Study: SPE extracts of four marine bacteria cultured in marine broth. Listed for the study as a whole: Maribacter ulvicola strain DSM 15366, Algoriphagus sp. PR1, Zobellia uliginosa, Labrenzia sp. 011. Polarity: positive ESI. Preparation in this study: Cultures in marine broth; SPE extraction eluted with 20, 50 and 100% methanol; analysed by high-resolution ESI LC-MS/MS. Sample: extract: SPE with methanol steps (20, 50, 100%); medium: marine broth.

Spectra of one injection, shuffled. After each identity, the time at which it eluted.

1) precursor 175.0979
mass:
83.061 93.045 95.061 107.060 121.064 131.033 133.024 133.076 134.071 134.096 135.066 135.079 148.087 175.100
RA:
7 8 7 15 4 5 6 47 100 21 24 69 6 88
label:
[C4H7N2+] [C5H5N2+] [C5H7N2+] [C6H7N2+] - - - [C8H9N2+] [C7H8N3+] - [C6H7N4+] [C7H9N3+•] [C8H10N3+] [precursor]
Ion formula C9H11N4+; adduct and structure open. It comes off at 21.3 min.

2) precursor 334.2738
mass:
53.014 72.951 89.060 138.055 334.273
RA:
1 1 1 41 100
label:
- - - [C7H8NO2+] [precursor]
Ion formula C21H36NO2+; adduct and structure open. It comes off at 17.9 min.

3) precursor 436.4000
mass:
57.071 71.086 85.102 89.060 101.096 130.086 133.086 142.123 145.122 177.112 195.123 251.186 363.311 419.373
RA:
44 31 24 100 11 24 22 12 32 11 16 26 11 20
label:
[C4H9+] [C5H11+] [C6H13+] - [C6H13O+] - - - [C8H17O2+] - [C8H19O5+] [C12H27O5+] [C20H43O5+] [C24H51O5+]
Ion formula C24H54NO5+; adduct and structure open. Likely class: Organooxygen compounds. It comes off at 20.2 min.

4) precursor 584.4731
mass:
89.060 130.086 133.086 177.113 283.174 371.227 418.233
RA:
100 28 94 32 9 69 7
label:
[C4H9O2+] - [C6H13O3+] [C8H17O4+] [C12H27O7+] [C16H35O9+] -
Ion formula C30H66NO9+; adduct and structure open. Likely class: Organooxygen compounds. It comes off at 18.0 min.

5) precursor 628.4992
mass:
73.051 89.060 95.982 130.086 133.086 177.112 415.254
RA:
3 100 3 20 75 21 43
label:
- [C4H9O2+] - - [C6H13O3+] [C8H17O4+] [C18H39O10+]
Ion formula C32H70NO10+; adduct and structure open. Likely class: Organooxygen compounds. It comes off at 17.8 min.

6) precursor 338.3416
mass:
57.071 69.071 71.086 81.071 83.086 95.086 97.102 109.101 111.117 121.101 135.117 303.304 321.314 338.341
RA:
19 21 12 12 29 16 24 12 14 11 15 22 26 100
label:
[C4H9+] [C5H9+] [C5H11+] [C6H9+] [C6H11+] [C7H11+] [C7H13+] [C8H13+] [C8H15+] [C9H13+] [C10H15+] [C22H39+] [C22H41O+] [precursor]
Likely formula C22H43NO ([M+H]+, ion C22H44NO+). Likely class: Fatty Acyls. It comes off at 20.7 min.

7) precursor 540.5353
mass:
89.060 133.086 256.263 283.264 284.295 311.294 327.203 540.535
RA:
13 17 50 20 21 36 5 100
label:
- - [C16H34NO+] [C18H35O2+] [C18H38NO+] [C20H39O2+] - [precursor]
Ion formula C34H70NO3+; adduct and structure open. It comes off at 19.1 min.

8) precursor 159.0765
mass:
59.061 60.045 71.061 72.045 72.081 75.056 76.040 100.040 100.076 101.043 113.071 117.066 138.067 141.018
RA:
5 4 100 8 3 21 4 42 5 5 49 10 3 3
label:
[C2H7N2+] [C2H6NO+] [C3H7N2+] [C3H6NO+] - [C2H7N2O+] - [C4H6NO2+] [C5H10NO+] - [C5H9N2O+] [C4H9N2O2+] - -
Likely formula C6H10N2O3 ([M+H]+, ion C6H11N2O3+). Likely class: Carboxylic acids and derivatives. It comes off at 20.3 min.

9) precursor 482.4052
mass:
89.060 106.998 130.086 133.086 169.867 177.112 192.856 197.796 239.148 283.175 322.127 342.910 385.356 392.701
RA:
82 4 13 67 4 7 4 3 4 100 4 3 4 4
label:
- - - - - - - - [C10H23O6+] [C12H27O7+] - - - -
Likely formula C25H52O7 ([M+NH4]+, ion C25H56NO7+). Likely class: Organooxygen compounds. It comes off at 17.6 min.
Chance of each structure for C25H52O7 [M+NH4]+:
  CCCCCCCCCCCCCOCCOCCOCCOCCOCCOCCO 0.28
  CCCCCCCCCCCC(C)OCCOCCOCCOCCOCCOCCO (in silico) 0.06
  something else 0.66

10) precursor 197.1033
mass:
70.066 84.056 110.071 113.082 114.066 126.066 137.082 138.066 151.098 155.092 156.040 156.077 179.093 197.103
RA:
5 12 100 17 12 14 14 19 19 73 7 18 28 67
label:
[C4H8N+] [C3H6N3+] [C5H8N3+] [C4H9N4+] [C4H8N3O+] [C5H8N3O+] [C6H9N4+] [C6H8N3O+] [C7H11N4+] [C6H11N4O+] - [C6H10N3O2+] [C8H11N4O+] [precursor]
Likely formula C8H12N4O2 ([M+H]+, ion C8H13N4O2+). It comes off at 20.9 min.

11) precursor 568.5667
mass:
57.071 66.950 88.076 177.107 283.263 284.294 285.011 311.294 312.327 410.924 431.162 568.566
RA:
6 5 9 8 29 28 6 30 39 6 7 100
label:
[C4H9+] - - - [C18H35O2+] [C18H38NO+] - [C20H39O2+] [C20H42NO+] - - [precursor]
Ion formula C36H74NO3+; adduct and structure open. Likely class: Fatty Acyls. It comes off at 20.2 min.

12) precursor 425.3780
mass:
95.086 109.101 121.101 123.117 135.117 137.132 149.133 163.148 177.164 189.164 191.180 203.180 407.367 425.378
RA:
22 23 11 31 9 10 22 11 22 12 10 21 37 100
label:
[C7H11+] [C8H13+] [C9H13+] [C9H15+] [C10H15+] [C10H17+] [C11H17+] [C12H19+] [C13H21+] [C14H21+] [C14H23+] [C15H23+] [C30H47+] [precursor]
Ion formula C30H49O+; adduct and structure open. It comes off at 19.5 min.

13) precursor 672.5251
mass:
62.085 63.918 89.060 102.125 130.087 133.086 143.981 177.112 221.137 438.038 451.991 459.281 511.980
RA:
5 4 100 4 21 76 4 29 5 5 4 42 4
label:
- - [C4H9O2+] - - [C6H13O3+] - [C8H17O4+] [C10H21O5+] - - [C20H43O11+] -
Ion formula C34H74NO11+; adduct and structure open. Likely class: Organooxygen compounds. It comes off at 17.8 min.

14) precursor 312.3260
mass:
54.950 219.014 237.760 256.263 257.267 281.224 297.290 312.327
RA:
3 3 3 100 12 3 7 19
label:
- - - [C16H34NO+] - - - [precursor]
Ion formula C20H42NO+; adduct and structure open. It comes off at 19.9 min.
Chance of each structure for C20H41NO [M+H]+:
  N-tert-butylhexadecanamide, CCCCCCCCCCCCCCCC(=O)NC(C)(C)C 0.08
  N-butylhexadecanamide, CCCCCCCCCCCCCCCC(=O)NCCCC 0.05
  Palmitamide, N-isobutyl-, CCCCCCCCCCCCCCCC(=O)NCC(C)C 0.05
  something else 0.82

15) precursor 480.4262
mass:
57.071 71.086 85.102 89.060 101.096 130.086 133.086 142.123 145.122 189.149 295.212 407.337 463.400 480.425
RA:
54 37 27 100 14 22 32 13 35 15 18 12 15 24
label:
[C4H9+] [C5H11+] [C6H13+] - [C6H13O+] - - - [C8H17O2+] [C10H21O3+] [C14H31O6+] [C22H47O6+] [C26H55O6+] [precursor]
Ion formula C26H58NO6+; adduct and structure open. Likely class: Organooxygen compounds. It comes off at 20.1 min.

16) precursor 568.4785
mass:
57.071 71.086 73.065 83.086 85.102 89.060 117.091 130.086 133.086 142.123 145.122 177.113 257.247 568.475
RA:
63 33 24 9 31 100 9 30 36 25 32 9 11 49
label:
[C4H9+] [C5H11+] [C4H9O+] [C6H11+] [C6H13+] - [C6H13O2+] - - - [C8H17O2+] - [C16H33O2+] [precursor]
Ion formula C30H66NO8+; adduct and structure open. Likely class: Organooxygen compounds. It comes off at 19.6 min.

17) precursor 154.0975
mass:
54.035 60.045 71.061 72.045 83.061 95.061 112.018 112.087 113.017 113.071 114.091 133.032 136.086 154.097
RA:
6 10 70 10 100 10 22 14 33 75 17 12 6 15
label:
[C3H4N+] [C2H6NO+] [C3H7N2+] [C3H6NO+] [C4H7N2+] [C5H7N2+] - [C5H10N3+] - [C5H9N2O+] [C6H12NO+] - [C7H10N3+] [precursor]
Ion formula C7H12N3O+; adduct and structure open. It comes off at 20.7 min.

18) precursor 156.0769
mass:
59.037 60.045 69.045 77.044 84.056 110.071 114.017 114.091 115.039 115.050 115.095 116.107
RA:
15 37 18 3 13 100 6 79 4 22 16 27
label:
- [C2H6NO+] [C3H5N2+] - [C3H6N3+] [C5H8N3+] - - - [C4H7N2O2+] - -
Likely formula C6H9N3O2 ([M+H]+, ion C6H10N3O2+). Likely class: Carboxylic acids and derivatives. It comes off at 19.5 min.
Chance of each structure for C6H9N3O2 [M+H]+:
  histidine, NC(Cc1c[nH]cn1)C(=O)O 0.22
  3-(1-Pyrazolyl)-alanine, NC(Cn1cccn1)C(=O)O 0.04
  something else 0.74

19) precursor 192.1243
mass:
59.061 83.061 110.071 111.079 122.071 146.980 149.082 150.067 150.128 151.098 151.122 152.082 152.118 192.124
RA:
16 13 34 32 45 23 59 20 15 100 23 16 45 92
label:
[C2H7N2+] [C4H7N2+] [C5H8N3+] - [C6H8N3+] - [C7H9N4+] - - [C7H11N4+] - - [C8H14N3+] [precursor]
Ion formula C9H14N5+; adduct and structure open. It comes off at 20.7 min.

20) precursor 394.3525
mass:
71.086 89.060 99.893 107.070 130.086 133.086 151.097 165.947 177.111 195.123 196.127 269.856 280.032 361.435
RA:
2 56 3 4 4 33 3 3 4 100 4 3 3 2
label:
- - - [C4H11O3+] - - - - - [C8H19O5+] - - - -
Likely formula C21H44O5 ([M+NH4]+, ion C21H48NO5+). Likely class: Organooxygen compounds. It comes off at 17.6 min.
Chance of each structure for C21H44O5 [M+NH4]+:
  2-[2-[2-(2-tridecoxyethoxy)ethoxy]ethoxy]ethanol, CCCCCCCCCCCCCOCCOCCOCCOCCO 0.13
  2-[2-[2-(2-tridecan-7-yloxyethoxy)ethoxy]ethoxy]ethanol, CCCCCCC(CCCCCC)OCCOCCOCCOCCO 0.06
  CCCCCCCCCCCC(C)OCCOCCOCCOCCO (in silico) 0.04
  something else 0.77

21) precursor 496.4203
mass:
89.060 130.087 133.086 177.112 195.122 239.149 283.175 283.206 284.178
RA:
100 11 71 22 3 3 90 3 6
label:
- - - - - - [C12H27O7+] - -
Likely formula C26H54O7 ([M+NH4]+, ion C26H58NO7+). Likely class: Organooxygen compounds. It comes off at 18.1 min.
Chance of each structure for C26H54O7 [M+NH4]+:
  3,6,9,12,15,18-Hexaoxadotriacontan-1-ol, CCCCCCCCCCCCCCOCCOCCOCCOCCOCCOCCO 0.30
  CCCCCCCCCCCCC(C)OCCOCCOCCOCCOCCOCCO (in silico) 0.07
  something else 0.63

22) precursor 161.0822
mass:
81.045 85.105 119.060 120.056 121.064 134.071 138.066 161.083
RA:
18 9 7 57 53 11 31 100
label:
[C4H5N2+] - [C7H7N2+] [C6H6N3+] [C6H7N3+•] [C7H8N3+] - [precursor]
Ion formula C8H9N4+; adduct and structure open. It comes off at 20.1 min.

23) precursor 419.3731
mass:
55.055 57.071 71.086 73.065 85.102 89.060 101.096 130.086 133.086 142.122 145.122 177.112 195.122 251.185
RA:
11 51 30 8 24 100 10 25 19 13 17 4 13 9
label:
[C4H7+] [C4H9+] [C5H11+] [C4H9O+] [C6H13+] - [C6H13O+] - - - [C8H17O2+] - [C8H19O5+] [C12H27O5+]
Likely formula C24H50O5 ([M+H]+, ion C24H51O5+). Likely class: Organooxygen compounds. It comes off at 20.1 min.
Chance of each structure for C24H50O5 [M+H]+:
  2-[2-[2-(2-hexadecoxyethoxy)ethoxy]ethoxy]ethanol, CCCCCCCCCCCCCCCCOCCOCCOCCOCCO 0.49
  something else 0.51

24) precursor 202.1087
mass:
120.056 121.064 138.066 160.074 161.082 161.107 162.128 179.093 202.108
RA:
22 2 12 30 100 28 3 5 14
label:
[C6H6N3+] - - [C8H8N4+•] [C8H9N4+] - - - [precursor]
Ion formula C10H12N5+; adduct and structure open. It comes off at 21.2 min.

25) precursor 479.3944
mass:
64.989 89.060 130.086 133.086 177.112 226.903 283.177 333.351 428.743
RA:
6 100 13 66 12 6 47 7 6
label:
- - - - - - [C12H27O7+] [C24H45+] -
Likely formula C26H54O7 ([M+H]+, ion C26H55O7+). Likely class: Organooxygen compounds. It comes off at 18.0 min.
Chance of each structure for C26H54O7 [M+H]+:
  3,6,9,12,15,18-Hexaoxadotriacontan-1-ol, CCCCCCCCCCCCCCOCCOCCOCCOCCOCCOCCO 0.29
  CCCCCCCCCCCCC(C)OCCOCCOCCOCCOCCOCCO (in silico) 0.05
  something else 0.66
